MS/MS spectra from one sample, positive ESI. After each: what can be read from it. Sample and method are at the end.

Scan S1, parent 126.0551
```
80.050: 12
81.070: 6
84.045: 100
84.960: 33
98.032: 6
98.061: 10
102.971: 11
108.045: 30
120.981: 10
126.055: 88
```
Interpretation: Ion C6H8NO2+, likely [M+H]+ of C6H7NO2; structure open. RT = 161 s.
Chance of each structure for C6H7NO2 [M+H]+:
  1-(3-hydroxy-1H-pyrrol-2-yl)ethanone, CC(=O)c1[nH]ccc1O: 4%
  CC(=O)c1cc[nH]c1O (in silico): 4%
  1-(5-hydroxy-1H-pyrrol-2-yl)ethanone, CC(=O)c1ccc(O)[nH]1: 4%
  something else: 88%

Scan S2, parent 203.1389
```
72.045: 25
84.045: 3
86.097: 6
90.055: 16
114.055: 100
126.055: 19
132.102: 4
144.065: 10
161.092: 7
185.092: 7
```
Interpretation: Ion C9H19N2O3+, likely [M+H]+ of C9H18N2O3; structure open. RT = 165 s

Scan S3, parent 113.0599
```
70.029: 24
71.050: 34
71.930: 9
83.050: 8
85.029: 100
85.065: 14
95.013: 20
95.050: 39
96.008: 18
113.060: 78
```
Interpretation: Ion formula C6H9O2+; adduct and structure open. RT = 166 s

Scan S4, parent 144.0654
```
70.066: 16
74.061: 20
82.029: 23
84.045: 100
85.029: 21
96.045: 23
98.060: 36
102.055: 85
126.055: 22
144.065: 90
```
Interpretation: Ion formula C6H10NO3+; adduct and structure open. RT = 166 s

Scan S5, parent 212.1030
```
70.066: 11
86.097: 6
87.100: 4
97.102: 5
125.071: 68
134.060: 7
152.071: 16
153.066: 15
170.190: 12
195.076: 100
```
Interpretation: Ion C9H14N3O3+, likely [M+H]+ of C9H13N3O3; structure open. RT = 167 s.
Chance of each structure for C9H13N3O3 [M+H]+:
  NC(=O)CC1NC(=O)C2CCCN2C1=O (in silico): 11%
  something else: 89%

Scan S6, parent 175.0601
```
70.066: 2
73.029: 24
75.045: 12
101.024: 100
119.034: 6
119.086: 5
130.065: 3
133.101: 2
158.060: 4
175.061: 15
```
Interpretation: Ion formula C7H11O5+; adduct and structure open. RT = 167 s.
Chance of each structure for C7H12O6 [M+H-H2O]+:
  4-(3,3-dihydroxypropoxy)-4-oxobutanoic acid, O=C(O)CCC(=O)OCCC(O)O: 7%
  4-(2,3-dihydroxypropoxy)-4-oxobutanoic acid, O=C(O)CCC(=O)OCC(O)CO: 5%
  something else: 88%

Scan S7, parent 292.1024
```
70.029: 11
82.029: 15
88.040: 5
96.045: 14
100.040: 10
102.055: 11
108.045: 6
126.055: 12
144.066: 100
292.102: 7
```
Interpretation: Ion formula probably C11H18NO8+. RT = 168 s

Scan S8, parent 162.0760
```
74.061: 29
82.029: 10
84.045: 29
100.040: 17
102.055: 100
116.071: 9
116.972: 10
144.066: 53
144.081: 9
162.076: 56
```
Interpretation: Ion C6H12NO4+, likely [M+H]+ of C6H11NO4; structure open. RT = 170 s.
Chance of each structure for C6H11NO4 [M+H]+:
  3-(2,3-dihydroxypropylamino)prop-2-enoic acid, O=C(O)C=CNCC(O)CO: 44%
  something else: 56%

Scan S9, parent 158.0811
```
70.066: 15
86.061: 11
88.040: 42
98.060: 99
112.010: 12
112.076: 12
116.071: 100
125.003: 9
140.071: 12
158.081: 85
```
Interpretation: Ion formula C7H12NO3+; adduct and structure open. RT = 171 s

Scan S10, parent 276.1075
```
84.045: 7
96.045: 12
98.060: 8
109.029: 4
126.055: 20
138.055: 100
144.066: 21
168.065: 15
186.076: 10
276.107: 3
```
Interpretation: Ion formula C11H18NO7+; adduct and structure open. Likely class: Organooxygen compounds. RT = 171 s

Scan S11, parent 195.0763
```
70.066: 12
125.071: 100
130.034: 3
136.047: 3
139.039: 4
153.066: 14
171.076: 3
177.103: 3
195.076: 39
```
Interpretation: Ion formula C9H11N2O3+; adduct and structure open. RT = 171 s

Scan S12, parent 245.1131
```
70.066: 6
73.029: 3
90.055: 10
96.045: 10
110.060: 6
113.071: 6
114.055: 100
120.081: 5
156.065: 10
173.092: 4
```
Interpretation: Ion formula C10H17N2O5+; adduct and structure open. RT = 172 s

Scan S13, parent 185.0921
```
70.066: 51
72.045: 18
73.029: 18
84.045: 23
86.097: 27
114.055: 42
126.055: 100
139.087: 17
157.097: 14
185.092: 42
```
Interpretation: Ion formula C8H13N2O3+; adduct and structure open. RT = 174 s

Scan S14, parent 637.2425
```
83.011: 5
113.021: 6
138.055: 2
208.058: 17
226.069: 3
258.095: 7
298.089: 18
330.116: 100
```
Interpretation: Ion formula C24H42N2NaO16+; adduct and structure open. Likely class: Organooxygen compounds. RT = 180 s

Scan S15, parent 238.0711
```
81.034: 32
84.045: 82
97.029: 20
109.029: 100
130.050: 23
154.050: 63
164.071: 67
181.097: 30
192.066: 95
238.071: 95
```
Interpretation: Ion C11H12NO5+, likely [M+H]+ of C11H11NO5; structure open. Likely class: Carboxylic acids and derivatives. RT = 182 s.
Chance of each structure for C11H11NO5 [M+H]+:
  O=C(CN1C(=O)CCC1C(=O)O)c1ccco1: 38%
  something else: 62%

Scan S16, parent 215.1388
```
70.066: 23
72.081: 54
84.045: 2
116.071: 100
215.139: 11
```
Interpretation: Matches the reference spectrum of Valylproline. Formula C10H18N2O3, ion [M+H]+, structure CC(C)C(N)C(=O)N1CCCC1C(=O)O. Belongs to Organic acids and derivatives > Carboxylic acids and derivatives. RT = 182 s

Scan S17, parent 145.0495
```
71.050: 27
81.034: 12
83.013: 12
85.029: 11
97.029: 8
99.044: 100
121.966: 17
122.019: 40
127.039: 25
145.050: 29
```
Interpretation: Ion formula C6H9O4+; adduct and structure open. RT = 186 s

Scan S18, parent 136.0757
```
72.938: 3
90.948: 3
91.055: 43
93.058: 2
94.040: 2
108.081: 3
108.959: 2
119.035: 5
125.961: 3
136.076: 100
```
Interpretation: Ion formula C8H10NO+; adduct and structure open. RT = 188 s

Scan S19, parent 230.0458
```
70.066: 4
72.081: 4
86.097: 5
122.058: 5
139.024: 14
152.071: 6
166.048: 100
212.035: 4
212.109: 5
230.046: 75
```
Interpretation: Ion C7H13NNaO4S+, likely [M+Na]+ of C7H13NO4S; structure open. Likely class: Carboxylic acids and derivatives. RT = 188 s.
Chance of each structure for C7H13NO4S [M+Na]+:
  N-Acetylmethionine sulfoxide, CC(=O)NC(CCS(C)=O)C(=O)O: 44%
  something else: 56%

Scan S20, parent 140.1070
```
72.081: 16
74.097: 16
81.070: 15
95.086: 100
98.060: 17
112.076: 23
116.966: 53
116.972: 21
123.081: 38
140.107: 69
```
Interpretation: Ion formula C8H14NO+; adduct and structure open. RT = 191 s

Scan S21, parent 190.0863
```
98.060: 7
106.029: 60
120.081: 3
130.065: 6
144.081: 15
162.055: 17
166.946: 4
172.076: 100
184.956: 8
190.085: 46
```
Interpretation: Ion formula C11H12NO2+; adduct and structure open. RT = 192 s

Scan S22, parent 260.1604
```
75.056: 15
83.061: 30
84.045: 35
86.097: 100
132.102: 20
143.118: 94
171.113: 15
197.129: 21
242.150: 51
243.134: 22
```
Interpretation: Ion C11H22N3O4+, likely [M+H]+ of C11H21N3O4; structure open. Likely class: Carboxylic acids and derivatives. RT = 195 s.
Chance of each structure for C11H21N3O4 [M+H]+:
  Gln-Ile, CCC(C)C(NC(=O)C(N)CCC(N)=O)C(=O)O: 13%
  Gln-Leu, CC(C)CC(NC(=O)C(N)CCC(N)=O)C(=O)O: 4%
  something else: 83%

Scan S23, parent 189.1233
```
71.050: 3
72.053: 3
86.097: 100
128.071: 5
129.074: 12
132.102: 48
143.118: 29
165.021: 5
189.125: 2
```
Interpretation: Ion C8H17N2O3+, likely [M+H]+ of C8H16N2O3; structure open. Likely class: Carboxylic acids and derivatives. RT = 198 s.
Chance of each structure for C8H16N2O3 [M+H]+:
  Gly-Ile, CCC(C)C(NC(=O)CN)C(=O)O: 15%
  Gly-Leu, CC(C)CC(NC(=O)CN)C(=O)O: 12%
  something else: 73%

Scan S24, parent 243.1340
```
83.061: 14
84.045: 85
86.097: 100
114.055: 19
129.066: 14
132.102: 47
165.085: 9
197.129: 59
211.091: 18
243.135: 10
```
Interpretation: Ion C11H19N2O4+, likely [M+H]+ of C11H18N2O4; structure open. Likely class: Carboxylic acids and derivatives. RT = 202 s.
Chance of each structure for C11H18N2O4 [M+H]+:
  3-(5-butan-2-yl-3,6-dioxopiperazin-2-yl)propanoic acid, CCC(C)C1NC(=O)C(CCC(=O)O)NC1=O: 4%
  PyroglutamylIsoleucine, CCC(C)C(NC(=O)C1CCC(=O)N1)C(=O)O: 4%
  Pyroglutamylleucine, CC(C)CC(NC(=O)C1CCC(=O)N1)C(=O)O: 4%
  something else: 88%

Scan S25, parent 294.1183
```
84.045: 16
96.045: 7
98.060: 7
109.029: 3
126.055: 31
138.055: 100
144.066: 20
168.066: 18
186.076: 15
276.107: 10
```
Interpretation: Putatively N-Acetylmuramic Acid (C11H19NO8, [M+H]+): OC1OC(CO)C(O)C(OC(C)C(=O)O)C1N=C(C)O. Belongs to Organic oxygen compounds / Organooxygen compounds. RT = 204 s

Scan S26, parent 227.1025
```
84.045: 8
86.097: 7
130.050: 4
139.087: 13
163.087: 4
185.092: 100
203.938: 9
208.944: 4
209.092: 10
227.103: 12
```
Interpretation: Ion C10H15N2O4+, likely [M+H]+ of C10H14N2O4; structure open. Likely class: Carboxylic acids and derivatives. RT = 204 s

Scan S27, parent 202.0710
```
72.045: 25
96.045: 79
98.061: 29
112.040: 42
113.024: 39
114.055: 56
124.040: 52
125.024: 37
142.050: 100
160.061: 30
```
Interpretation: Ion formula C8H12NO5+; adduct and structure open. RT = 205 s

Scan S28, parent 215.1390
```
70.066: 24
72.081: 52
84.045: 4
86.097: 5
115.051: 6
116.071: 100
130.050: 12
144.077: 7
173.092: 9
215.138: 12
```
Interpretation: Ion C10H19N2O3+, likely [M+H]+ of C10H18N2O3; structure open. Likely class: Carboxylic acids and derivatives. RT = 206 s

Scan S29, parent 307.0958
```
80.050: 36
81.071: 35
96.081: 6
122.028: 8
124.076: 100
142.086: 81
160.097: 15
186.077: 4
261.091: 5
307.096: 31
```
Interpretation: Ion C11H19N2O6S+, likely [M+H]+ of C11H18N2O6S; structure open. Likely class: Carboxylic acids and derivatives. RT = 209 s

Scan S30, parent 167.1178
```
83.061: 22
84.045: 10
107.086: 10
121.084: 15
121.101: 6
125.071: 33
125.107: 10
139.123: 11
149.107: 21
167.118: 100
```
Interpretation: Ion C9H15N2O+, likely [M+H]+ of C9H14N2O; structure open. RT = 210 s

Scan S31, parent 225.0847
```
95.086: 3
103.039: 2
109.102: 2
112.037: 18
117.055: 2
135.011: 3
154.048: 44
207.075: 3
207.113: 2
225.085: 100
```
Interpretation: Ion C8H14N2NaO4+, likely [M+Na]+ of C8H14N2O4; structure open. RT = 214 s.
Chance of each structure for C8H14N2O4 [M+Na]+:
  Hydroxyprolyl-Alanine, CC(NC(=O)C1CC(O)CN1)C(=O)O: 13%
  2-[[(2S)-2-acetamidopropanoyl]amino]propanoic acid, CC(=O)NC(C)C(=O)NC(C)C(=O)O: 12%
  something else: 75%

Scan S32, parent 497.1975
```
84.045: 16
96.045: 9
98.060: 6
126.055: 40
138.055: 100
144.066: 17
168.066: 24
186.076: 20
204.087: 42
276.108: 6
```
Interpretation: Putatively (NAG)(NAM)-None (C19H32N2O13, [M+H]+): C(C)(OC1C(NC(C)=O)C(O)OC(CO)C1OC1OC(CO)C(O)C(O)C1NC(C)=O)C(=O)O Isomers are not excluded. (Organic oxygen compounds / Organooxygen compounds). RT = 215 s

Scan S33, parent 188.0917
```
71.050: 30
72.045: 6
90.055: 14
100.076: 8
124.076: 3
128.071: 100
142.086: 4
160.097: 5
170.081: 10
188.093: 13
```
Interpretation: Ion C8H14NO4+, likely [M+H]+ of C8H13NO4; structure open. RT = 216 s

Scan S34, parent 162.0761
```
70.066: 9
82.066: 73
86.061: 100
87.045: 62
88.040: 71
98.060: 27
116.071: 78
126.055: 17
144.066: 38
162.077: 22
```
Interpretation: Ion formula C6H12NO4+; adduct and structure open. Likely class: Carboxylic acids and derivatives. RT = 216 s

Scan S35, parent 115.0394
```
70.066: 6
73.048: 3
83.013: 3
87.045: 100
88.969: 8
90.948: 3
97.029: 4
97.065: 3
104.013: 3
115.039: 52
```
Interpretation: Ion formula C5H7O3+; adduct and structure open. Possibly formed in the source. RT = 218 s

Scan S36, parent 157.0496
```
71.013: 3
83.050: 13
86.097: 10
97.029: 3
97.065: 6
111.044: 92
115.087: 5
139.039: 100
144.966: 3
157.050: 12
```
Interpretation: Ion C7H9O4+, likely [M+H]+ of C7H8O4; structure open. RT = 219 s

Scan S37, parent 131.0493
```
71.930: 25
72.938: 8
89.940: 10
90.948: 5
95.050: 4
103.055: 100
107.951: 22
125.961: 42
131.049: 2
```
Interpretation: Level 2: Cinnamic acid | C9H8O2 | [M+H-H2O]+ | O=C(O)C=Cc1ccccc1. RT = 222 s

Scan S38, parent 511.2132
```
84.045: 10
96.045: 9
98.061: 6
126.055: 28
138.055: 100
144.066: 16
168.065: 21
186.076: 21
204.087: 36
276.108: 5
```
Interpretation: Ion formula C20H35N2O13+; adduct and structure open. Likely class: Organooxygen compounds. RT = 224 s

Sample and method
MS platform: Q Exactive
Run details: run type: medium control; medium: modified YMS agar; extract: ethyl acetate
Project: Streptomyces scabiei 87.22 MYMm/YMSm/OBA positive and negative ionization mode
